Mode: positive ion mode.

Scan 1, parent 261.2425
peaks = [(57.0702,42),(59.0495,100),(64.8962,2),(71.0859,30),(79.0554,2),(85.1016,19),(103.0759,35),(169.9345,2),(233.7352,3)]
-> Likely formula C15H32O3 ([M+H]+, ion C15H33O3+). Likely class: Organooxygen compounds. Confidence 0.97. RT 0.2 min. Energy setting: 35.
Peak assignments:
  103.0759 = C5H11O2+
  85.1016 = C6H13+
  71.0859 = C5H11+
  59.0495 = C3H7O+
  57.0702 = C4H9+
Chance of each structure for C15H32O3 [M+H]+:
  1-[2-(2-methoxyethoxy)ethoxy]decane, CCCCCCCCCCOCCOCCOC: 45%
  not listed: 55%

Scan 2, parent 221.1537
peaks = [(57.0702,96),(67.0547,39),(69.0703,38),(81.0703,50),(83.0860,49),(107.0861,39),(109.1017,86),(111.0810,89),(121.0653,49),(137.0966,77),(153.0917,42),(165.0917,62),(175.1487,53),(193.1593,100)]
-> Ion formula C14H21O2+; adduct and structure open. Confidence 1.00. RT 0.3 min. Energy setting: 35.
Peak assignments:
  193.1593 = C13H21O+
  175.1487 = C13H19+
  165.0917 = C10H13O2+
  153.0917 = C9H13O2+
  137.0966 = C9H13O+
  121.0653 = C8H9O+
  111.0810 = C7H11O+
  109.1017 = C8H13+
  107.0861 = C8H11+
  83.0860 = C6H11+
  81.0703 = C6H9+
  69.0703 = C5H9+
  67.0547 = C5H7+
  57.0702 = C4H9+

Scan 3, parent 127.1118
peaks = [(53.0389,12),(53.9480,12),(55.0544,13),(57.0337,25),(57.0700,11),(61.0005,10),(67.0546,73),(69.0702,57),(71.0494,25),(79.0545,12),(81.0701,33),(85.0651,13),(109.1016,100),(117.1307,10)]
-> Likely formula C8H14O ([M+H]+, ion C8H15O+). Confidence 0.91. RT 0.4 min. Energy setting: 35.
Peak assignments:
  109.1016 = C8H13+
  85.0651 = C5H9O+
  81.0701 = C6H9+
  79.0545 = C6H7+
  71.0494 = C4H7O+
  69.0702 = C5H9+
  67.0546 = C5H7+
  57.0700 = C4H9+
  57.0337 = C3H5O+
  55.0544 = C4H7+
  53.0389 = C4H5+

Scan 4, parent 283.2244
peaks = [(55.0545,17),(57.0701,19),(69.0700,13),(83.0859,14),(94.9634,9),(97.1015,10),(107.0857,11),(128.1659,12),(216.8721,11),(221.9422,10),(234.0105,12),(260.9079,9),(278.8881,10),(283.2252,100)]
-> Likely formula C15H32O3 ([M+Na]+, ion C15H32NaO3+). Likely class: Organooxygen compounds. Another ion of the same compound would help confirm this. Confidence 0.90. RT 0.4 min. Energy setting: 35.
Peak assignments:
  283.2252 = precursor
  107.0857 = C8H11+
  97.1015 = C7H13+
  83.0859 = C6H11+
  69.0700 = C5H9+
  57.0701 = C4H9+
  55.0545 = C4H7+

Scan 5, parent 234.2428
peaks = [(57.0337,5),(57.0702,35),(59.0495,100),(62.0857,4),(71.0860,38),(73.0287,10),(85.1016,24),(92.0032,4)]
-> Likely formula C13H28O2 ([M+NH4]+, ion C13H32NO2+). Likely class: Organooxygen compounds. Confidence 0.92. RT 0.5 min. Energy setting: 35.
Peak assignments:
  85.1016 = C6H13+
  71.0860 = C5H11+
  59.0495 = C3H7O+
  57.0702 = C4H9+
  57.0337 = C3H5O+

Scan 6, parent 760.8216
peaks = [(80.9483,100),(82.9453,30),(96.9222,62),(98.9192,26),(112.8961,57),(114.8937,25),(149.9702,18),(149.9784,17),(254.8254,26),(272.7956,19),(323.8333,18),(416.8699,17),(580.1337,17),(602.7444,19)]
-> Unknown. RT 0.7 min. Energy setting: 35.

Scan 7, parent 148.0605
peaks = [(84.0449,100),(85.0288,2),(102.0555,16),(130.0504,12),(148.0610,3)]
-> [M+H]+ of C5H9NO4: glutamic acid, NC(CCC(=O)O)C(=O)O. Likely class: Carboxylic acids and derivatives. Confidence 0.94. RT 0.7 min. Energy setting: 35.
Peak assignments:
  148.0610 = precursor
  130.0504 = C5H8NO3+
  102.0555 = C4H8NO2+
  84.0449 = C4H6NO+
Chance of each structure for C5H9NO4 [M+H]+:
  glutamic acid, NC(CCC(=O)O)C(=O)O: 94%
  not listed: 6%

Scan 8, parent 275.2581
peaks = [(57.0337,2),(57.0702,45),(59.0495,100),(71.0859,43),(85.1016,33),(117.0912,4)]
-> Likely formula C16H34O3 ([M+H]+, ion C16H35O3+). Confidence 0.99. RT 0.7 min. Energy setting: 35.
Peak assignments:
  117.0912 = C6H13O2+
  85.1016 = C6H13+
  71.0859 = C5H11+
  59.0495 = C3H7O+
  57.0702 = C4H9+
Chance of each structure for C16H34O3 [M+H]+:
  1-(1-decoxypropan-2-yloxy)propan-2-ol, CCCCCCCCCCOCC(C)OCC(C)O: 11%
  CC(C)CCCC(C)CCOCC(C)OCC(C)O (in silico): 8%
  not listed: 81%

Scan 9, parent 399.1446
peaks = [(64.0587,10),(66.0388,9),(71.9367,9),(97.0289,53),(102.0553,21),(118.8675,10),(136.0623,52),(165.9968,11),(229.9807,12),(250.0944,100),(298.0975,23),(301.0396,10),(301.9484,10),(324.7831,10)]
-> Formula C15H22N6O5S, ion [M+H]+. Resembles S-adenosyl-L-methionine (C[S+](CCC(N)C(=O)[O-])CC1OC(n2cnc3c(N)ncnc32)C(O)C1O) but not peak for peak; possibly an isomer. Compound class: 5-deoxyribonucleosides. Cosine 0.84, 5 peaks. RT 0.8 min. Energy setting: 35.
Peak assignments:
  298.0975 = C11H16N5O3S+
  250.0944 = C10H12N5O3+
  136.0623 = C5H6N5+
  102.0553 = C4H8NO2+
  97.0289 = C5H5O2+

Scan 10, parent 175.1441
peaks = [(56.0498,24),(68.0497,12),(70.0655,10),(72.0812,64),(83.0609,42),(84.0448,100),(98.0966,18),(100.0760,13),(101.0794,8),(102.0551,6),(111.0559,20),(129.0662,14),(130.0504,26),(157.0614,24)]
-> Likely formula C8H18N2O2 ([M+H]+, ion C8H19N2O2+). Confidence 0.83. RT 0.8 min. Energy setting: 35.
Peak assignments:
  102.0551 = C4H8NO2+
  100.0760 = C5H10NO+
  98.0966 = C6H12N+
  84.0448 = C4H6NO+
  83.0609 = C4H7N2+
  72.0812 = C4H10N+
  70.0655 = C4H8N+
  68.0497 = C4H6N+
  56.0498 = C3H6N+
Chance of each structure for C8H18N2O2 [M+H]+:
  CC(O)CC(=O)NCCCCN (in silico): 12%
  CC(CC(=O)O)NCCCCN: 10%
  not listed: 78%

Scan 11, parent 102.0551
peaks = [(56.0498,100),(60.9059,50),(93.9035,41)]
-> Ion formula C4H8NO2+; adduct and structure open. May be an in-source fragment. Confidence 0.99. RT 0.8 min. Energy setting: 35.
Peak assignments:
  56.0498 = C3H6N+

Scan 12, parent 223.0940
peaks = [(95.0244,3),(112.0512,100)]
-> Ion formula C8H11N6O2+; adduct and structure open. Likely class: Diazines. Confidence 1.00. RT 0.8 min. Energy setting: 35.
Peak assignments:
  112.0512 = C4H6N3O+

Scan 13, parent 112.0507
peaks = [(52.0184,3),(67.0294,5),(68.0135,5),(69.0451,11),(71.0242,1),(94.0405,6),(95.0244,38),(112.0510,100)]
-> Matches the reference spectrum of Cytosine. Formula C4H5N3O, ion [M+H]+, structure N=c1ccnc(O)[nH]1. Compound class: Diazines. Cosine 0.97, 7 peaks. RT 0.8 min. Energy setting: 35.
Peak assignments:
  112.0510 = precursor
  95.0244 = C4H3N2O+
  94.0405 = C4H4N3+
  71.0242 = C2H3N2O+
  69.0451 = C3H5N2+
  68.0135 = C3H2NO+
  67.0294 = C3H3N2+
  52.0184 = C3H2N+

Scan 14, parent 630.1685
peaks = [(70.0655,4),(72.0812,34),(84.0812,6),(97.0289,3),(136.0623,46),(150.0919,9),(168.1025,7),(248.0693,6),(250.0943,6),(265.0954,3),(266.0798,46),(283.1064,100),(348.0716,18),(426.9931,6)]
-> Likely formula C19H33N7O13P2 ([M+H]+, ion C19H34N7O13P2+). Likely class: Purine nucleotides. Confidence 0.92. RT 0.8 min. Energy setting: 35.
Peak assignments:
  136.0623 = C5H6N5+
  84.0812 = C5H10N+
  72.0812 = C4H10N+
  70.0655 = C4H8N+
Chance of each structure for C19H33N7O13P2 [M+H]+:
  NCCCCNC1OC(COP(=O)(O)OP(=O)(O)OCC2OC(n3cnc4c(N)ncnc43)C(O)C2O)C(O)C1O (in silico): 14%
  NCCCCNCC(=O)C(O)C(O)COP(=O)(O)OP(=O)(O)OCC1OC(n2cnc3c(N)ncnc32)C(O)C1O (in silico): 3%
  not listed: 83%

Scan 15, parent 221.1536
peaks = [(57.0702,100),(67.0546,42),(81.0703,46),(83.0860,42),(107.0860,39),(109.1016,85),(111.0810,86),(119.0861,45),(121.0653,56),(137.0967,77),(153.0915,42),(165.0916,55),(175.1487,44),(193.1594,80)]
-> Ion formula C14H21O2+; adduct and structure open. Confidence 1.00. RT 0.8 min. Energy setting: 35.
Peak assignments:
  193.1594 = C13H21O+
  175.1487 = C13H19+
  165.0916 = C10H13O2+
  153.0915 = C9H13O2+
  137.0967 = C9H13O+
  121.0653 = C8H9O+
  119.0861 = C9H11+
  111.0810 = C7H11O+
  109.1016 = C8H13+
  107.0860 = C8H11+
  83.0860 = C6H11+
  81.0703 = C6H9+
  67.0546 = C5H7+
  57.0702 = C4H9+

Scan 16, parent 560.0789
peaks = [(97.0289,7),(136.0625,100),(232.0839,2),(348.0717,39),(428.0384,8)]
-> [M+H]+ of C15H23N5O14P2: Adenosine 5'-diphosphoribose, Nc1ncnc2c1ncn2C1OC(COP(=O)(O)OP(=O)(O)OCC(O)C(O)C(O)C=O)C(O)C1O, or an isomer much like it. Likely class: Purine nucleotides. Confidence 1.00. RT 0.8 min. Energy setting: 35.
Peak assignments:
  428.0384 = C10H16N5O10P2+
  136.0625 = C5H6N5+
  97.0289 = C5H5O2+
Chance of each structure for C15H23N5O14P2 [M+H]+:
  Adenosine 5'-diphosphoribose, Nc1ncnc2c1ncn2C1OC(COP(=O)(O)OP(=O)(O)OCC2OC(O)C(O)C2O)C(O)C1O: 13%
  not listed: 87%

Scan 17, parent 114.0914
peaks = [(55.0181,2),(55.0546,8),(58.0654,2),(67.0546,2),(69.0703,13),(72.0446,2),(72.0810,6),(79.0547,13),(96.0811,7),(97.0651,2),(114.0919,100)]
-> Ion formula C6H12NO+; adduct and structure open. Confidence 1.00. RT 0.8 min. Energy setting: 35.
Peak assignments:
  114.0919 = precursor
  97.0651 = C6H9O+
  96.0811 = C6H10N+
  79.0547 = C6H7+
  72.0810 = C4H10N+
  72.0446 = C3H6NO+
  69.0703 = C5H9+
  67.0546 = C5H7+
  58.0654 = C3H8N+
  55.0546 = C4H7+
  55.0181 = C3H3O+

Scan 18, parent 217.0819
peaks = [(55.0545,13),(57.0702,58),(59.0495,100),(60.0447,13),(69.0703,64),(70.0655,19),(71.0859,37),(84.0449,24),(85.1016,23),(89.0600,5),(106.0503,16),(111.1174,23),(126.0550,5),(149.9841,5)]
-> Ion formula C8H13N2O5+; adduct and structure open. Confidence 0.96. RT 0.8 min. Energy setting: 35.
Peak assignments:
  126.0550 = C6H8NO2+
  106.0503 = C3H8NO3+
  89.0600 = C4H9O2+
  85.1016 = C6H13+
  84.0449 = C4H6NO+
  71.0859 = C5H11+
  70.0655 = C4H8N+
  69.0703 = C5H9+
  60.0447 = C2H6NO+
  59.0495 = C3H7O+
  57.0702 = C4H9+
  55.0545 = C4H7+

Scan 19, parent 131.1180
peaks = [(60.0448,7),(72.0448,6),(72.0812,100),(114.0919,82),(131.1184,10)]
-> [M+H]+ of C6H14N2O: N-acetylputrescine, CC(=O)NCCCCN. Likely class: Carboximidic acids and derivatives. Confidence 1.00. RT 0.8 min. Energy setting: 35.
Peak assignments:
  131.1184 = precursor
  114.0919 = C6H12NO+
  72.0812 = C4H10N+
  72.0448 = C3H6NO+
  60.0448 = C2H6NO+
Chance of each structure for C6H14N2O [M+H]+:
  N-acetylputrescine, CC(=O)NCCCCN: 100%
  not listed: 0%

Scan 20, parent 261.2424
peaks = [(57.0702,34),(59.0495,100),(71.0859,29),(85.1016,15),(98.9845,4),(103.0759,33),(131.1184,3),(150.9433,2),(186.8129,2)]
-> Likely formula C15H32O3 ([M+H]+, ion C15H33O3+). Likely class: Organooxygen compounds. Confidence 0.97. RT 0.9 min. Energy setting: 35.
Peak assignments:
  103.0759 = C5H11O2+
  85.1016 = C6H13+
  71.0859 = C5H11+
  59.0495 = C3H7O+
  57.0702 = C4H9+
Chance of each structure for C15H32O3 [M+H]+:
  1-[2-(2-methoxyethoxy)ethoxy]decane, CCCCCCCCCCOCCOCCOC: 45%
  not listed: 55%

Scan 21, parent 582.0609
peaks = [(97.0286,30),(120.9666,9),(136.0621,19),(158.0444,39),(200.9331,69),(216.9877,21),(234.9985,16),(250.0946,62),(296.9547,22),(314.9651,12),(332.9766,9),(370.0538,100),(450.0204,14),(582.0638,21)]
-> [M+Na]+ of C15H23N5O14P2: Adenosine 5'-diphosphoribose, Nc1ncnc2c1ncn2C1OC(COP(=O)(O)OP(=O)(O)OCC2OC(O)C(O)C2O)C(O)C1O, or an isomer much like it. Likely class: Purine nucleotides. Confidence 0.97. RT 0.9 min. Energy setting: 35.
Peak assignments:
  582.0638 = precursor
  450.0204 = C10H15N5NaO10P2+
  234.9985 = C5H9NaO7P+
  216.9877 = C5H7NaO6P+
  158.0444 = C5H5N5Na+
  136.0621 = C5H6N5+
  97.0286 = C5H5O2+
Chance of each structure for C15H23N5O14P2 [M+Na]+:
  Adenosine 5'-diphosphoribose, Nc1ncnc2c1ncn2C1OC(COP(=O)(O)OP(=O)(O)OCC2OC(O)C(O)C2O)C(O)C1O: 42%
  not listed: 58%

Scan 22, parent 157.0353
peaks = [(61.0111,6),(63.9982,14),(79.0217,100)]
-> Ion formula C4H13O2S2+; adduct and structure open. Confidence 0.98. RT 1.0 min. Energy setting: 35.
Peak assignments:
  79.0217 = C2H7OS+
  61.0111 = C2H5S+

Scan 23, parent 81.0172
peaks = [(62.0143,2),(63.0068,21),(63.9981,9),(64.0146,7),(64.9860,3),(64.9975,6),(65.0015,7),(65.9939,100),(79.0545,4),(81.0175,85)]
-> Not annotated. RT 1.0 min. Energy setting: 35.

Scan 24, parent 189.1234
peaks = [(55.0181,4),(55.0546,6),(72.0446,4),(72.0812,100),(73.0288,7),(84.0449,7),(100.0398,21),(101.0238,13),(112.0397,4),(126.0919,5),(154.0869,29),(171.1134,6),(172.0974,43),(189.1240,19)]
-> Level 2: C8H16N2O3 | [M+H]+ | NCCCCNC(=O)CCC(=O)O. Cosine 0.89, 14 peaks. RT 1.2 min. Energy setting: 35.
Peak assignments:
  189.1240 = precursor
  172.0974 = C8H14NO3+
  154.0869 = C8H12NO2+
  126.0919 = C7H12NO+
  112.0397 = C5H6NO2+
  101.0238 = C4H5O3+
  100.0398 = C4H6NO2+
  84.0449 = C4H6NO+
  73.0288 = C3H5O2+
  72.0812 = C4H10N+
  72.0446 = C3H6NO+
  55.0546 = C4H7+
  55.0181 = C3H3O+

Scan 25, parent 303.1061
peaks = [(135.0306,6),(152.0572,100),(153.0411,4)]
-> Ion formula C10H11N10O2+; adduct and structure open. Likely class: Imidazopyrimidines. Confidence 0.92. RT 1.2 min. Energy setting: 35.
Peak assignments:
  153.0411 = C5H5N4O2+
  152.0572 = C5H6N5O+
  135.0306 = C5H3N4O+

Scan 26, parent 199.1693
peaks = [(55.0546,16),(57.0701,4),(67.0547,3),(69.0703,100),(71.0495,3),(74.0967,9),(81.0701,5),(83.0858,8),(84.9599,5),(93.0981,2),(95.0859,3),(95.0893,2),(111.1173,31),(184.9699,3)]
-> Ion formula C12H23O2+; adduct and structure open. Confidence 1.00. RT 1.2 min. Energy setting: 35.
Peak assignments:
  111.1173 = C8H15+
  83.0858 = C6H11+
  81.0701 = C6H9+
  69.0703 = C5H9+
  57.0701 = C4H9+
  55.0546 = C4H7+

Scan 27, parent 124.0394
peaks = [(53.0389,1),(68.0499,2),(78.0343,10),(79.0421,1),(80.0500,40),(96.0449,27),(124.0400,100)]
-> C6H5NO2, seen as [M+H]+. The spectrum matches nicotinic acid, O=C(O)c1cccnc1 (MSI level 2). The isomer Isonicotinic acid (O=C(O)c1ccncc1) fits about as well. Class: Pyridines and derivatives. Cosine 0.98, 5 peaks. RT 1.3 min. Energy setting: 35.
Peak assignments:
  124.0400 = precursor
  96.0449 = C5H6NO+
  80.0500 = C5H6N+
  78.0343 = C5H4N+
  68.0499 = C4H6N+
  53.0389 = C4H5+

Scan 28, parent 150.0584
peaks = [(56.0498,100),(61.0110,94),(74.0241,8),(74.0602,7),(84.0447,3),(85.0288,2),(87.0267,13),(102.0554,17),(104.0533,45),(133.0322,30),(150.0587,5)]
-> Putatively Methionine (C5H11NO2S, [M+H]+): CSCCC(N)C(=O)O. Belongs to Organic acids and derivatives / Carboxylic acids and derivatives. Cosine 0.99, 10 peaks. RT 1.4 min. Energy setting: 35.
Peak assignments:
  150.0587 = precursor
  133.0322 = C5H9O2S+
  104.0533 = C4H10NS+
  102.0554 = C4H8NO2+
  87.0267 = C4H7S+
  85.0288 = C4H5O2+
  84.0447 = C4H6NO+
  74.0602 = C3H8NO+
  74.0241 = C2H4NO2+
  61.0110 = C2H5S+
  56.0498 = C3H6N+

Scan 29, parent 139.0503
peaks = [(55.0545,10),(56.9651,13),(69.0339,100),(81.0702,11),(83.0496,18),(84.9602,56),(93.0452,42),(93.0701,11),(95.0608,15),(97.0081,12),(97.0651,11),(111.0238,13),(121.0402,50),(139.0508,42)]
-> Likely formula C6H6N2O2 ([M+H]+, ion C6H7N2O2+). Confidence 0.96. RT 1.4 min. Energy setting: 35.
Peak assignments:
  139.0508 = precursor
  121.0402 = C6H5N2O+
  95.0608 = C5H7N2+
  93.0452 = C5H5N2+
  83.0496 = C5H7O+
  69.0339 = C4H5O+
  55.0545 = C4H7+
Chance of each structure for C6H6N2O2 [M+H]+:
  Urocanic acid, O=C(O)C=Cc1cnc[nH]1: 44%
  2-(1H-pyrimidin-6-ylidene)acetic acid, O=C(O)C=C1C=CN=CN1: 10%
  2-cyanoethyl-isoxazolin-5-one, N#CCCC1=NOC(=O)C1: 3%
  1H-1,4-diazepine-7-carboxylic acid, O=C(O)C1=CC=NC=CN1: 3%
  3-imino-4H-pyridine-2-carboxylic acid, N=C1CC=CN=C1C(=O)O: 3%
  not listed: 37%

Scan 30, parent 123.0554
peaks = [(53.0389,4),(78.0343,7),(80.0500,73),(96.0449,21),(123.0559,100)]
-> [M+H]+, C6H6N2O, NC(=O)c1cccnc1, Nicotinamide [level 2]. (Pyridines and derivatives). RT 1.4 min. Energy setting: 35.
Peak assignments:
  123.0559 = precursor
  96.0449 = C5H6NO+
  80.0500 = C5H6N+
  78.0343 = C5H4N+
  53.0389 = C4H5+

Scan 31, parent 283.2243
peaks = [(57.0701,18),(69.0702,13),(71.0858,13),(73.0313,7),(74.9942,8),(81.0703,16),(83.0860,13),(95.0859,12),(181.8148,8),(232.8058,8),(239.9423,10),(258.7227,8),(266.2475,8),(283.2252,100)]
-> Likely formula C15H32O3 ([M+Na]+, ion C15H32NaO3+). Likely class: Organooxygen compounds. Another ion of the same compound would help confirm this. Confidence 0.90. RT 1.5 min. Energy setting: 35.
Peak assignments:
  283.2252 = precursor
  95.0859 = C7H11+
  83.0860 = C6H11+
  81.0703 = C6H9+
  71.0858 = C5H11+
  69.0702 = C5H9+
  57.0701 = C4H9+

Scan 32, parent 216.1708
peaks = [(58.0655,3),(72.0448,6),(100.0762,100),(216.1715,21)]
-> Ion formula C10H22N3O2+; adduct and structure open. Confidence 1.00. RT 1.6 min. Energy setting: 35.
Peak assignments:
  216.1715 = precursor
  100.0762 = C5H10NO+
  72.0448 = C3H6NO+

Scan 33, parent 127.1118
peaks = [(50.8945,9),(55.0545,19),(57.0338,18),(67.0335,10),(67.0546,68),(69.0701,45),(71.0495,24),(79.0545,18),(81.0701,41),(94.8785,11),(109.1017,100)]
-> Likely formula C8H14O ([M+H]+, ion C8H15O+). Confidence 0.92. RT 1.7 min. Energy setting: 35.
Peak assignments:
  109.1017 = C8H13+
  81.0701 = C6H9+
  79.0545 = C6H7+
  71.0495 = C4H7O+
  69.0701 = C5H9+
  67.0546 = C5H7+
  57.0338 = C3H5O+
  55.0545 = C4H7+

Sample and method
Species: Vibrio cholerae
Acquired on: Thermo Fusion Orbitrap
Sample metadata: material: bacterial cells; method: rp pos; strain: N16961 background; sample source: Bacterial origin; factor: mutanat
Title: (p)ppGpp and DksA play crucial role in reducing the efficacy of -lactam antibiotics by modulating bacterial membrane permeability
